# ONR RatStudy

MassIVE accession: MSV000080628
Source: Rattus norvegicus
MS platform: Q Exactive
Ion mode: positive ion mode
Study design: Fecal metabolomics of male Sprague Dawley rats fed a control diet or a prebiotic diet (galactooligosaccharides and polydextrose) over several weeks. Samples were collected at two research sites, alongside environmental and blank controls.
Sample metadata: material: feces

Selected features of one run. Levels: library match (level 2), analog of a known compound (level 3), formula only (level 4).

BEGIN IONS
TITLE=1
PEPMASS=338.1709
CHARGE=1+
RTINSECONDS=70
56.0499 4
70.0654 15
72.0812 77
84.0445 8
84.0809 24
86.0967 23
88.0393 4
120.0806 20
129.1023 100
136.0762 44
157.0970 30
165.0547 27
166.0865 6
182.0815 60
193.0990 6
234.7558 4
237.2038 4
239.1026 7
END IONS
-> Ion C16H24N3O5+, likely [M+H]+ of C16H23N3O5; structure open.
Possible structures for C16H23N3O5 [M+H]+ (probability): Gly-Val-Tyr, CC(C)C(NC(=O)CN)C(=O)NC(Cc1ccc(O)cc1)C(=O)O 0.19 | Val-Gly-Tyr, CC(C)C(N)C(=O)NCC(=O)NC(Cc1ccc(O)cc1)C(=O)O 0.04 | not listed 0.77
Assigned peaks: m/z 56.0499 C3H6N+ | m/z 70.0654 C4H8N+ | m/z 72.0812 C4H10N+ | m/z 84.0445 C4H6NO+ | m/z 84.0809 C5H10N+ | m/z 86.0967 C5H12N+ | m/z 88.0393 C3H6NO2+ | m/z 120.0806 C8H10N+ | m/z 129.1023 C6H13N2O+ | m/z 136.0762 C8H10NO+ | m/z 157.0970 C7H13N2O2+ | m/z 165.0547 C9H9O3+ | m/z 166.0865 C9H12NO2+ | m/z 182.0815 C9H12NO3+ | m/z 239.1026 C11H15N2O4+

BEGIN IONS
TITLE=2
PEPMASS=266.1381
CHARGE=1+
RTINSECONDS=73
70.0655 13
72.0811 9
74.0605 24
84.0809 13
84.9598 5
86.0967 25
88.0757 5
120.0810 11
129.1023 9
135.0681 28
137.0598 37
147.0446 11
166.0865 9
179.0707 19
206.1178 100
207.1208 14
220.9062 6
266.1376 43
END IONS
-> Composition C14H20NO4+; not identified further. Likely class: Carboxylic acids and derivatives.
Assigned peaks: m/z 70.0655 C4H8N+ | m/z 72.0811 C4H10N+ | m/z 74.0605 C3H8NO+ | m/z 84.0809 C5H10N+ | m/z 86.0967 C5H12N+ | m/z 88.0757 C4H10NO+ | m/z 120.0810 C8H10N+ | m/z 135.0681 C8H9NO+• | m/z 137.0598 C8H9O2+ | m/z 147.0446 C9H7O2+ | m/z 166.0865 C9H12NO2+ | m/z 179.0707 C10H11O3+ | m/z 206.1178 C12H16NO2+ | m/z 266.1376 precursor

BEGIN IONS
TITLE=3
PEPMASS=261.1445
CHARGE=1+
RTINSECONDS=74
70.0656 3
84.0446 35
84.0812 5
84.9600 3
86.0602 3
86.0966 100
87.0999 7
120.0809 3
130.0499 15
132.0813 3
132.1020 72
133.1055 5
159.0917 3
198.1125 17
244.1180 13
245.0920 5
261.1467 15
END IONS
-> C11H20N2O5, seen as [M+H]+. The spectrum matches gamma-Glutamylleucine, O=C(O)C(CC(C)C)NC(=O)CCC(N)C(=O)O (MSI level 2). Stereochemistry is not determined.
Assigned peaks: m/z 84.0446 C4H6NO+ | m/z 86.0602 C4H8NO+ | m/z 86.0966 C5H12N+ | m/z 130.0499 C5H8NO3+ | m/z 132.1020 C6H14NO2+ | m/z 198.1125 C10H16NO3+ | m/z 244.1180 C11H18NO5+ | m/z 261.1467 precursor

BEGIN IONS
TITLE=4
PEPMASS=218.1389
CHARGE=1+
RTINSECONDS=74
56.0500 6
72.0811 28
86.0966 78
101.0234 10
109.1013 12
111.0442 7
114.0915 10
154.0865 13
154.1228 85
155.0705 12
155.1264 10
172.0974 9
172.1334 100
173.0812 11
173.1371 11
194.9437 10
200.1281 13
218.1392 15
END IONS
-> Composition C10H20NO4+; not identified further.
Assigned peaks: m/z 56.0500 C3H6N+ | m/z 72.0811 C4H10N+ | m/z 86.0966 C5H12N+ | m/z 101.0234 C4H5O3+ | m/z 109.1013 C8H13+ | m/z 111.0442 C6H7O2+ | m/z 114.0915 C6H12NO+ | m/z 154.0865 C8H12NO2+ | m/z 154.1228 C9H16NO+ | m/z 155.0705 C8H11O3+ | m/z 172.0974 C8H14NO3+ | m/z 172.1334 C9H18NO2+ | m/z 173.0812 C8H13O4+ | m/z 200.1281 C10H18NO3+ | m/z 218.1392 precursor

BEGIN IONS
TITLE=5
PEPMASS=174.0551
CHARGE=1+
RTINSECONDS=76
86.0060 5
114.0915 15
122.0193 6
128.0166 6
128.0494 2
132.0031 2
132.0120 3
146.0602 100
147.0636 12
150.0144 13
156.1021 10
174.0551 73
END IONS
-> Ion C10H8NO2+, likely [M+H]+ of C10H7NO2; structure open.
Possible structures for C10H7NO2 [M+H]+ (probability): 2-quinolinecarboxylic acid, O=C(O)c1ccc2ccccc2n1 0.48 | not listed 0.52
Assigned peaks: m/z 146.0602 C9H8NO+ | m/z 174.0551 precursor

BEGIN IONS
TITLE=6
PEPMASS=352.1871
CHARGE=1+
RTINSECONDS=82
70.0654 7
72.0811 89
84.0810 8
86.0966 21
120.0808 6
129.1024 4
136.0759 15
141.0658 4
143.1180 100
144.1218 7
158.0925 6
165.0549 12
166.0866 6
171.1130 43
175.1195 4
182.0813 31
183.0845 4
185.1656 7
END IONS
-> Ion C17H26N3O5+, likely [M+H]+ of C17H25N3O5; structure open.
Possible structures for C17H25N3O5 [M+H]+ (probability): Ala-Val-Tyr, CC(N)C(=O)NC(C(=O)NC(Cc1ccc(O)cc1)C(=O)O)C(C)C 0.51 | Val-Ala-Tyr, CC(NC(=O)C(N)C(C)C)C(=O)NC(Cc1ccc(O)cc1)C(=O)O 0.10 | Gly-Leu-Tyr, CC(C)CC(NC(=O)CN)C(=O)NC(Cc1ccc(O)cc1)C(=O)O 0.08 | not listed 0.31
Assigned peaks: m/z 70.0654 C4H8N+ | m/z 72.0811 C4H10N+ | m/z 84.0810 C5H10N+ | m/z 86.0966 C5H12N+ | m/z 120.0808 C8H10N+ | m/z 129.1024 C6H13N2O+ | m/z 136.0759 C8H10NO+ | m/z 143.1180 C7H15N2O+ | m/z 158.0925 C6H12N3O2+ | m/z 165.0549 C9H9O3+ | m/z 166.0866 C9H12NO2+ | m/z 171.1130 C8H15N2O2+ | m/z 182.0813 C9H12NO3+ | m/z 185.1656 C10H21N2O+

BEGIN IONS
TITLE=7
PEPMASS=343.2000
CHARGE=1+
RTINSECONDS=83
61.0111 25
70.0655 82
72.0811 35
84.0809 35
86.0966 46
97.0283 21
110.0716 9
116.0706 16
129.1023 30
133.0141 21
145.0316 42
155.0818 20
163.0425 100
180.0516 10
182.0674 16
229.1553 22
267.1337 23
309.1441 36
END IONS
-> Ion C15H27N4O5+, likely [M+H]+ of C15H26N4O5; structure open.
Assigned peaks: m/z 70.0655 C4H8N+ | m/z 72.0811 C4H10N+ | m/z 84.0809 C5H10N+ | m/z 86.0966 C5H12N+ | m/z 97.0283 C5H5O2+ | m/z 110.0716 C5H8N3+ | m/z 116.0706 C5H10NO2+ | m/z 129.1023 C6H13N2O+ | m/z 155.0818 C7H11N2O2+ | m/z 229.1553 C11H21N2O3+ | m/z 267.1337 C13H19N2O4+

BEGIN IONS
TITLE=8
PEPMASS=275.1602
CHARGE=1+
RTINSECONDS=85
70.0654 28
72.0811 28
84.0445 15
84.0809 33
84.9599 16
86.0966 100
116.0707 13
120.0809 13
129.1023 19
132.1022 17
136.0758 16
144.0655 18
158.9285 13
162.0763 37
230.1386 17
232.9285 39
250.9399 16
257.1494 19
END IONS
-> Ion C12H23N2O5+, likely [M+H]+ of C12H22N2O5; structure open.
Assigned peaks: m/z 70.0654 C4H8N+ | m/z 72.0811 C4H10N+ | m/z 84.0445 C4H6NO+ | m/z 84.0809 C5H10N+ | m/z 86.0966 C5H12N+ | m/z 116.0707 C5H10NO2+ | m/z 120.0809 C8H10N+ | m/z 129.1023 C6H13N2O+ | m/z 132.1022 C6H14NO2+ | m/z 136.0758 C8H10NO+ | m/z 144.0655 C6H10NO3+ | m/z 162.0763 C6H12NO4+ | m/z 230.1386 C11H20NO4+ | m/z 257.1494 C12H21N2O4+

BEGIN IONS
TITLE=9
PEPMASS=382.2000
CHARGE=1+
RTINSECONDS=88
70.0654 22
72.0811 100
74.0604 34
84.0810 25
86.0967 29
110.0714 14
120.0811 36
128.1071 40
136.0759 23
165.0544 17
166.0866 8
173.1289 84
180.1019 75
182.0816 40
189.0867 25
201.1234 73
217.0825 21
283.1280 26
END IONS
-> Ion C18H28N3O6+, likely [M+H]+ of C18H27N3O6; structure open.
Possible structures for C18H27N3O6 [M+H]+ (probability): Val-Thr-Tyr, CC(C)C(N)C(=O)NC(C(=O)NC(Cc1ccc(O)cc1)C(=O)O)C(C)O 0.52 | Thr-Val-Tyr, CC(C)C(NC(=O)C(N)C(C)O)C(=O)NC(Cc1ccc(O)cc1)C(=O)O 0.03 | not listed 0.45
Assigned peaks: m/z 70.0654 C4H8N+ | m/z 72.0811 C4H10N+ | m/z 74.0604 C3H8NO+ | m/z 84.0810 C5H10N+ | m/z 86.0967 C5H12N+ | m/z 110.0714 C5H8N3+ | m/z 120.0811 C8H10N+ | m/z 128.1071 C7H14NO+ | m/z 136.0759 C8H10NO+ | m/z 165.0544 C9H9O3+ | m/z 166.0866 C9H12NO2+ | m/z 173.1289 C8H17N2O2+ | m/z 180.1019 C10H14NO2+ | m/z 182.0816 C9H12NO3+ | m/z 189.0867 C7H13N2O4+ | m/z 201.1234 C9H17N2O3+ | m/z 217.0825 C8H13N2O5+ | m/z 283.1280 C13H19N2O5+

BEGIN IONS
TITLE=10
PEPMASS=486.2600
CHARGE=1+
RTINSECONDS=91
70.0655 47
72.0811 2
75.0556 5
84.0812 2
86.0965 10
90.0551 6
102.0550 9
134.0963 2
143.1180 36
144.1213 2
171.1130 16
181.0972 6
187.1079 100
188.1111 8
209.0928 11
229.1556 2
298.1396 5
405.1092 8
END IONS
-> Ion C21H36N5O8+, likely [M+H]+ of C21H35N5O8; structure open.
Assigned peaks: m/z 70.0655 C4H8N+ | m/z 75.0556 C2H7N2O+ | m/z 86.0965 C5H12N+ | m/z 90.0551 C3H8NO2+ | m/z 102.0550 C4H8NO2+ | m/z 143.1180 C7H15N2O+ | m/z 171.1130 C8H15N2O2+ | m/z 181.0972 C9H13N2O2+ | m/z 187.1079 C8H15N2O3+ | m/z 209.0928 C10H13N2O3+ | m/z 298.1396 C13H20N3O5+

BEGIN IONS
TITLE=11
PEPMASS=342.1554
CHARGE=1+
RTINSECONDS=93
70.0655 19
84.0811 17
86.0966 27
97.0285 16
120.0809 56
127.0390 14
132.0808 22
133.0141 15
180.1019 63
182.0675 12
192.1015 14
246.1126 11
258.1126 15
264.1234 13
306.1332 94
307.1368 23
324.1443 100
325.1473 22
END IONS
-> Ion C16H24NO7+, likely [M+H]+ of C16H23NO7; structure open.
Possible structures for C16H23NO7 [M+H]+ (probability): COC(=O)C(Cc1ccccc1)NCC(=O)C(O)C(O)C(O)CO 0.20 | COC(=O)C(Cc1ccccc1)NCC1(O)OC(CO)C(O)C1O (in silico) 0.06 | not listed 0.74
Assigned peaks: m/z 70.0655 C4H8N+ | m/z 84.0811 C5H10N+ | m/z 86.0966 C5H12N+ | m/z 97.0285 C5H5O2+ | m/z 120.0809 C8H10N+ | m/z 127.0390 C6H7O3+ | m/z 132.0808 C9H10N+ | m/z 133.0141 C4H5O5+ | m/z 180.1019 C10H14NO2+ | m/z 192.1015 C11H14NO2+ | m/z 246.1126 C14H16NO3+ | m/z 258.1126 C15H16NO3+ | m/z 264.1234 C14H18NO4+ | m/z 306.1332 C16H20NO5+ | m/z 324.1443 C16H22NO6+

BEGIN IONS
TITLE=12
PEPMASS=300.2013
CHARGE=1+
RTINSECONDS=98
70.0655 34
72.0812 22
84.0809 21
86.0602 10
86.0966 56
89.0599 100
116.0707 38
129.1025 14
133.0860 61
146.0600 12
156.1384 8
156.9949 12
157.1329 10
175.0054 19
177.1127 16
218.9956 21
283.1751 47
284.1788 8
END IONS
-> Composition C12H30NO7+; not identified further.
Assigned peaks: m/z 89.0599 C4H9O2+ | m/z 133.0860 C6H13O3+ | m/z 156.1384 C9H18NO+ | m/z 283.1751 C12H27O7+

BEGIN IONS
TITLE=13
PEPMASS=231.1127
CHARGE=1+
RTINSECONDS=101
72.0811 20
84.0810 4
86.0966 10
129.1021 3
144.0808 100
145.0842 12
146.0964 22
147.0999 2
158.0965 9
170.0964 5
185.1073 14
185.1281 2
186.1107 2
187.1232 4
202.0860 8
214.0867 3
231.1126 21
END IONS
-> Ion C13H15N2O2+, likely [M+H]+ of C13H14N2O2; structure open.
Assigned peaks: m/z 72.0811 C4H10N+ | m/z 144.0808 C10H10N+ | m/z 146.0964 C10H12N+ | m/z 158.0965 C11H12N+ | m/z 170.0964 C12H12N+ | m/z 185.1073 C12H13N2+ | m/z 202.0860 C12H12NO2+ | m/z 231.1126 precursor

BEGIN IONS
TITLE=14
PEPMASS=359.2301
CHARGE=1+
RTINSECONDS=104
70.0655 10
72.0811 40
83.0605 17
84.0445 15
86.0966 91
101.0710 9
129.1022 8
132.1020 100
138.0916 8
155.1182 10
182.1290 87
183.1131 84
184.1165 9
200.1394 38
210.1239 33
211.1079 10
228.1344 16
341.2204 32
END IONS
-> Ion C16H31N4O5+, likely [M+H]+ of C16H30N4O5; structure open.
Possible structures for C16H30N4O5 [M+H]+ (probability): Gln-Val-Leu, CC(C)CC(NC(=O)C(NC(=O)C(N)CCC(N)=O)C(C)C)C(=O)O 0.16 | not listed 0.84
Assigned peaks: m/z 70.0655 C4H8N+ | m/z 72.0811 C4H10N+ | m/z 83.0605 C4H7N2+ | m/z 84.0445 C4H6NO+ | m/z 86.0966 C5H12N+ | m/z 101.0710 C4H9N2O+ | m/z 129.1022 C6H13N2O+ | m/z 132.1020 C6H14NO2+ | m/z 138.0916 C8H12NO+ | m/z 155.1182 C8H15N2O+ | m/z 182.1290 C9H16N3O+ | m/z 183.1131 C9H15N2O2+ | m/z 200.1394 C9H18N3O2+ | m/z 210.1239 C10H16N3O2+ | m/z 211.1079 C10H15N2O3+ | m/z 228.1344 C10H18N3O3+ | m/z 341.2204 C16H29N4O4+

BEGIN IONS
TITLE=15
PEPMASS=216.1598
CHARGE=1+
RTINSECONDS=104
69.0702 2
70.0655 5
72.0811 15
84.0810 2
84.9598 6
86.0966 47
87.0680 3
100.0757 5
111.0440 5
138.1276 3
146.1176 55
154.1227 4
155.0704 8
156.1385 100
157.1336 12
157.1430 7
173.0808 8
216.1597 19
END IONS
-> Ion C11H22NO3+, likely [M+H]+ of C11H21NO3; structure open.
Assigned peaks: m/z 70.0655 C4H8N+ | m/z 72.0811 C4H10N+ | m/z 86.0966 C5H12N+ | m/z 100.0757 C5H10NO+ | m/z 111.0440 C6H7O2+ | m/z 146.1176 C7H16NO2+ | m/z 156.1385 C9H18NO+ | m/z 216.1597 precursor

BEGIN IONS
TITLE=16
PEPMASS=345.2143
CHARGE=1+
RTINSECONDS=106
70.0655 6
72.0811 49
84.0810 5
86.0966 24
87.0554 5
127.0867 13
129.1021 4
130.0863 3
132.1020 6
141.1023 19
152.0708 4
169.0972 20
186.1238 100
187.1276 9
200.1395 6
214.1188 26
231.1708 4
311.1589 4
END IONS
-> Ion C15H29N4O5+, likely [M+H]+ of C15H28N4O5; structure open.
Possible structures for C15H28N4O5 [M+H]+ (probability): Asn-Val-Ile, CCC(C)C(NC(=O)C(NC(=O)C(N)CC(N)=O)C(C)C)C(=O)O 0.11 | Asn-Val-Leu, CC(C)CC(NC(=O)C(NC(=O)C(N)CC(N)=O)C(C)C)C(=O)O 0.05 | not listed 0.84
Assigned peaks: m/z 70.0655 C4H8N+ | m/z 72.0811 C4H10N+ | m/z 84.0810 C5H10N+ | m/z 86.0966 C5H12N+ | m/z 87.0554 C3H7N2O+ | m/z 127.0867 C6H11N2O+ | m/z 129.1021 C6H13N2O+ | m/z 132.1020 C6H14NO2+ | m/z 141.1023 C7H13N2O+ | m/z 169.0972 C8H13N2O2+ | m/z 186.1238 C8H16N3O2+ | m/z 200.1395 C9H18N3O2+ | m/z 214.1188 C9H16N3O3+

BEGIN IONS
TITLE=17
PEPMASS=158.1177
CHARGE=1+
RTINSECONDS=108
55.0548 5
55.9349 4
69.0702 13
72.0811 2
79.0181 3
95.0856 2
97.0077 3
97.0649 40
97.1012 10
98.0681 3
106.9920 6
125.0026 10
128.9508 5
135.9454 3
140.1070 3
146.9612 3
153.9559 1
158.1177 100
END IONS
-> Composition C8H16NO2+; not identified further.
Assigned peaks: m/z 55.0548 C4H7+ | m/z 69.0702 C5H9+ | m/z 72.0811 C4H10N+ | m/z 79.0181 C5H3O+ | m/z 95.0856 C7H11+ | m/z 97.0649 C6H9O+ | m/z 97.1012 C7H13+ | m/z 140.1070 C8H14NO+ | m/z 158.1177 precursor

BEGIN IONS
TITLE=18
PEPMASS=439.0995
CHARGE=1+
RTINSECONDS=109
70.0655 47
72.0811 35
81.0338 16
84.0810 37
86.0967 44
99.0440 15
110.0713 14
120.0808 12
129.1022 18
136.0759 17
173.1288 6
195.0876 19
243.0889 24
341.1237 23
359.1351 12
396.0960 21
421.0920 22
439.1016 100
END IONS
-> Ion C17H20N4O8P+, likely [M+H]+ of C17H19N4O8P; structure open.
Possible structures for C17H19N4O8P [M+H]+ (probability): Cc1cc2nc3c(O)nc(=O)nc-3n(CC(O)C(O)C3COP(=O)(O)O3)c2cc1C 0.14 | Cc1cc2nc3c(=O)[nH]c(=O)nc-3n(CC(O)C3OP(=O)(O)OCC3O)c2cc1C (in silico) 0.03 | not listed 0.83
Assigned peaks: m/z 70.0655 C4H8N+ | m/z 72.0811 C4H10N+ | m/z 81.0338 C5H5O+ | m/z 84.0810 C5H10N+ | m/z 86.0967 C5H12N+ | m/z 99.0440 C5H7O2+ | m/z 110.0713 C5H8N3+ | m/z 120.0808 C8H10N+ | m/z 129.1022 C6H13N2O+ | m/z 136.0759 C8H10NO+ | m/z 341.1237 C17H17N4O4+ | m/z 359.1351 C17H19N4O5+ | m/z 396.0960 C16H19N3O7P+ | m/z 421.0920 C17H18N4O7P+ | m/z 439.1016 precursor

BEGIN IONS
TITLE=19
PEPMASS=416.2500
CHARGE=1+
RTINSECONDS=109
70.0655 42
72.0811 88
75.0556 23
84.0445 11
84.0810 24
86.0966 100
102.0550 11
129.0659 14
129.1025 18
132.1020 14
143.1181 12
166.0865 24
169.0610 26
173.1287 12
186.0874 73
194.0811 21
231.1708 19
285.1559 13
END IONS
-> Ion C18H34N5O6+, likely [M+H]+ of C18H33N5O6; structure open.
Assigned peaks: m/z 70.0655 C4H8N+ | m/z 72.0811 C4H10N+ | m/z 75.0556 C2H7N2O+ | m/z 84.0445 C4H6NO+ | m/z 84.0810 C5H10N+ | m/z 86.0966 C5H12N+ | m/z 102.0550 C4H8NO2+ | m/z 129.0659 C5H9N2O2+ | m/z 129.1025 C6H13N2O+ | m/z 132.1020 C6H14NO2+ | m/z 143.1181 C7H15N2O+ | m/z 166.0865 C9H12NO2+ | m/z 169.0610 C7H9N2O3+ | m/z 173.1287 C8H17N2O2+ | m/z 186.0874 C7H12N3O3+ | m/z 194.0811 C10H12NO3+ | m/z 231.1708 C11H23N2O3+ | m/z 285.1559 C12H21N4O4+

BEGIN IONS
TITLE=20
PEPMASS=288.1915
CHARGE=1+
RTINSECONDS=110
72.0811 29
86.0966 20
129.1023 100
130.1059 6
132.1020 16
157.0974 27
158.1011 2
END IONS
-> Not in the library, but it fragments like ValylIsoleucine (CCC(C)C(NC(=O)C(N)C(C)C)C(=O)O) offset by +57.0215 = +C2H3NO. So [M+H]+ of C13H25N3O4. The link is tentative.
Assigned peaks: m/z 72.0811 C4H10N+ | m/z 86.0966 C5H12N+ | m/z 129.1023 C6H13N2O+ | m/z 132.1020 C6H14NO2+

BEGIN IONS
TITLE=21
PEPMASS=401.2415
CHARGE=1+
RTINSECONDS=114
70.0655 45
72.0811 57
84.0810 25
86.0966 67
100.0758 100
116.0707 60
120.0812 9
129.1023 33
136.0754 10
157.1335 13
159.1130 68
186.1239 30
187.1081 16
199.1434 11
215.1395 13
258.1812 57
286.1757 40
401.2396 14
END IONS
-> Ion C18H33N4O6+, likely [M+H]+ of C18H32N4O6; structure open.
Assigned peaks: m/z 70.0655 C4H8N+ | m/z 72.0811 C4H10N+ | m/z 84.0810 C5H10N+ | m/z 86.0966 C5H12N+ | m/z 100.0758 C5H10NO+ | m/z 116.0707 C5H10NO2+ | m/z 120.0812 C8H10N+ | m/z 129.1023 C6H13N2O+ | m/z 136.0754 C8H10NO+ | m/z 157.1335 C8H17N2O+ | m/z 159.1130 C7H15N2O2+ | m/z 186.1239 C8H16N3O2+ | m/z 187.1081 C8H15N2O3+ | m/z 199.1434 C10H19N2O2+ | m/z 215.1395 C10H19N2O3+ | m/z 258.1812 C12H24N3O3+ | m/z 286.1757 C13H24N3O4+ | m/z 401.2396 precursor

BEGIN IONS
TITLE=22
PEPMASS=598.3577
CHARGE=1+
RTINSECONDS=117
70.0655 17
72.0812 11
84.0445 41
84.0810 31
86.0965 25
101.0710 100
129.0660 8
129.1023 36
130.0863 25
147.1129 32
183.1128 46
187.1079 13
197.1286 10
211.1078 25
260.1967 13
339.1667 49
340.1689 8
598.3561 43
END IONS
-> Ion C27H48N7O8+, likely [M+H]+ of C27H47N7O8; structure open.
Possible structures for C27H47N7O8 [M+H]+ (probability): CC(C)CC(NC(=O)C(CCC(N)=O)NC(=O)C(NC(=O)C1CCC(=O)N1)C(C)C)C(=O)NC(CCCCN)C(=O)O (in silico) 0.08 | CCC(C)C(NC(=O)C(CCC(N)=O)NC(=O)C(NC(=O)C1CCC(=O)N1)C(C)C)C(=O)NC(CCCCN)C(=O)O (in silico) 0.05 | not listed 0.87
Assigned peaks: m/z 70.0655 C4H8N+ | m/z 72.0812 C4H10N+ | m/z 84.0445 C4H6NO+ | m/z 84.0810 C5H10N+ | m/z 86.0965 C5H12N+ | m/z 101.0710 C4H9N2O+ | m/z 129.0660 C5H9N2O2+ | m/z 129.1023 C6H13N2O+ | m/z 130.0863 C6H12NO2+ | m/z 147.1129 C6H15N2O2+ | m/z 183.1128 C9H15N2O2+ | m/z 187.1079 C8H15N2O3+ | m/z 197.1286 C10H17N2O2+ | m/z 211.1078 C10H15N2O3+ | m/z 260.1967 C12H26N3O3+ | m/z 339.1667 C15H23N4O5+ | m/z 598.3561 precursor

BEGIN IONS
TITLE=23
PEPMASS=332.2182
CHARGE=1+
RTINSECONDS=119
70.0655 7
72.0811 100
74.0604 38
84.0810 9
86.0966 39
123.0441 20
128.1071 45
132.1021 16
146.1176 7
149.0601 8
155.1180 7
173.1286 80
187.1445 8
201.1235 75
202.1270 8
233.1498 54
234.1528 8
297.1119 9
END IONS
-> Ion C15H30N3O5+, likely [M+H]+ of C15H29N3O5; structure open.
Possible structures for C15H29N3O5 [M+H]+ (probability): Val-Thr-Leu, CC(C)CC(NC(=O)C(NC(=O)C(N)C(C)C)C(C)O)C(=O)O 0.13 | Val-Thr-Ile, CCC(C)C(NC(=O)C(NC(=O)C(N)C(C)C)C(C)O)C(=O)O 0.05 | not listed 0.82
Assigned peaks: m/z 70.0655 C4H8N+ | m/z 72.0811 C4H10N+ | m/z 74.0604 C3H8NO+ | m/z 84.0810 C5H10N+ | m/z 86.0966 C5H12N+ | m/z 123.0441 C7H7O2+ | m/z 128.1071 C7H14NO+ | m/z 132.1021 C6H14NO2+ | m/z 146.1176 C7H16NO2+ | m/z 149.0601 C9H9O2+ | m/z 155.1180 C8H15N2O+ | m/z 173.1286 C8H17N2O2+ | m/z 187.1445 C9H19N2O2+ | m/z 201.1235 C9H17N2O3+ | m/z 233.1498 C10H21N2O4+

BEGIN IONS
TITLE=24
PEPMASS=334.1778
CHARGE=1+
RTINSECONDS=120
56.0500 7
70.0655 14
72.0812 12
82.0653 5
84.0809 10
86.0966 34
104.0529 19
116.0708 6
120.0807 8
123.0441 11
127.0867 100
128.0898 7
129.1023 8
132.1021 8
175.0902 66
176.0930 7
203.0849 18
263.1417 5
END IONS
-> Ion C14H28N3O4S+, likely [M+H]+ of C14H27N3O4S; structure open.
Possible structures for C14H27N3O4S [M+H]+ (probability): Ala-Met-Ile, CCC(C)C(NC(=O)C(CCSC)NC(=O)C(C)N)C(=O)O 0.25 | not listed 0.75
Assigned peaks: m/z 56.0500 C3H6N+ | m/z 70.0655 C4H8N+ | m/z 72.0812 C4H10N+ | m/z 82.0653 C5H8N+ | m/z 84.0809 C5H10N+ | m/z 86.0966 C5H12N+ | m/z 104.0529 C4H10NS+ | m/z 116.0708 C5H10NO2+ | m/z 120.0807 C8H10N+ | m/z 123.0441 C7H7O2+ | m/z 127.0867 C6H11N2O+ | m/z 129.1023 C6H13N2O+ | m/z 132.1021 C6H14NO2+ | m/z 175.0902 C7H15N2OS+ | m/z 203.0849 C8H15N2O2S+ | m/z 263.1417 C11H23N2O3S+

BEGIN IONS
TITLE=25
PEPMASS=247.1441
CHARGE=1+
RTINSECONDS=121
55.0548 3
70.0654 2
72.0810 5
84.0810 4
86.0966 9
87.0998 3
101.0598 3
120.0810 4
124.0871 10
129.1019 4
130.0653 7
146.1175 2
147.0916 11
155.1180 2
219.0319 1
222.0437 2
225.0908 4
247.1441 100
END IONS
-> Composition C14H19N2O2+; not identified further.
Assigned peaks: m/z 55.0548 C4H7+ | m/z 70.0654 C4H8N+ | m/z 72.0810 C4H10N+ | m/z 84.0810 C5H10N+ | m/z 86.0966 C5H12N+ | m/z 101.0598 C5H9O2+ | m/z 120.0810 C8H10N+ | m/z 129.1019 C6H13N2O+ | m/z 130.0653 C9H8N+ | m/z 147.0916 C9H11N2+ | m/z 155.1180 C8H15N2O+ | m/z 247.1441 precursor

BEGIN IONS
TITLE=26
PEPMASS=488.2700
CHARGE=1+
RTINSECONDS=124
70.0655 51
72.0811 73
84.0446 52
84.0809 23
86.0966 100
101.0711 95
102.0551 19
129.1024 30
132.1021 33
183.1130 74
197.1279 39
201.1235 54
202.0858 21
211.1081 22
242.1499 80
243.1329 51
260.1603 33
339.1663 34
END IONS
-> Ion C21H38N5O8+, likely [M+H]+ of C21H37N5O8; structure open.
Assigned peaks: m/z 70.0655 C4H8N+ | m/z 72.0811 C4H10N+ | m/z 84.0446 C4H6NO+ | m/z 84.0809 C5H10N+ | m/z 86.0966 C5H12N+ | m/z 101.0711 C4H9N2O+ | m/z 102.0551 C4H8NO2+ | m/z 129.1024 C6H13N2O+ | m/z 132.1021 C6H14NO2+ | m/z 183.1130 C9H15N2O2+ | m/z 197.1279 C10H17N2O2+ | m/z 201.1235 C9H17N2O3+ | m/z 202.0858 C12H12NO2+ | m/z 211.1081 C10H15N2O3+ | m/z 242.1499 C11H20N3O3+ | m/z 260.1603 C11H22N3O4+ | m/z 339.1663 C15H23N4O5+

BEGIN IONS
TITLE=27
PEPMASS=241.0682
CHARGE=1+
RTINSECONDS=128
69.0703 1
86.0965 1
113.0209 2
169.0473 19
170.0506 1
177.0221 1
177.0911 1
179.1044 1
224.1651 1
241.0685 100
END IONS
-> Composition C9H14NaO6+; not identified further.
Assigned peaks: m/z 113.0209 C3H6NaO3+ | m/z 169.0473 C6H10NaO4+ | m/z 241.0685 precursor

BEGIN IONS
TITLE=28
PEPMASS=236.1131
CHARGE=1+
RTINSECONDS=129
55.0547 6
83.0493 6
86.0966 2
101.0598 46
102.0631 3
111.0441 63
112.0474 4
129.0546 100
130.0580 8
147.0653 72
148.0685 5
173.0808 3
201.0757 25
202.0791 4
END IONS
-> Ion C9H18NO6+, likely [M+NH4]+ of C9H14O6; structure open.
Possible structures for C9H14O6 [M+NH4]+ (probability): 6-(1-carboxyethoxy)-6-oxohexanoic acid, CC(OC(=O)CCCCC(=O)O)C(=O)O (in silico) 0.11 | 2,2-dihydroxy-3-methyl-1,4-dioxecane-5,10-dione, CC1OC(=O)CCCCC(=O)OC1(O)O 0.10 | 6-(2-hydroxypropanoyloxy)-6-oxohexanoic acid, CC(O)C(=O)OC(=O)CCCCC(=O)O 0.09 | 2-hydroxy-2-(1-hydroxyethyl)-1,3-dioxonane-4,9-dione, CC(O)C1(O)OC(=O)CCCCC(=O)O1 0.08 | not listed 0.62
Assigned peaks: m/z 55.0547 C4H7+ | m/z 83.0493 C5H7O+ | m/z 101.0598 C5H9O2+ | m/z 111.0441 C6H7O2+ | m/z 129.0546 C6H9O3+ | m/z 147.0653 C6H11O4+ | m/z 201.0757 C9H13O5+

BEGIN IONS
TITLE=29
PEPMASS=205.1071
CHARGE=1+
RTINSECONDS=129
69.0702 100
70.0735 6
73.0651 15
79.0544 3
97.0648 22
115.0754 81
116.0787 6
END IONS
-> Ion C9H17O5+, likely [M+H]+ of C9H16O5; structure open. Likely class: Hydroxy acids and derivatives.
Possible structures for C9H16O5 [M+H]+ (probability): 6-ethoxycarbonyloxyhexanoic acid, CCOC(=O)OCCCCCC(=O)O 0.25 | not listed 0.75
Assigned peaks: m/z 69.0702 C5H9+ | m/z 73.0651 C4H9O+ | m/z 97.0648 C6H9O+ | m/z 115.0754 C6H11O2+
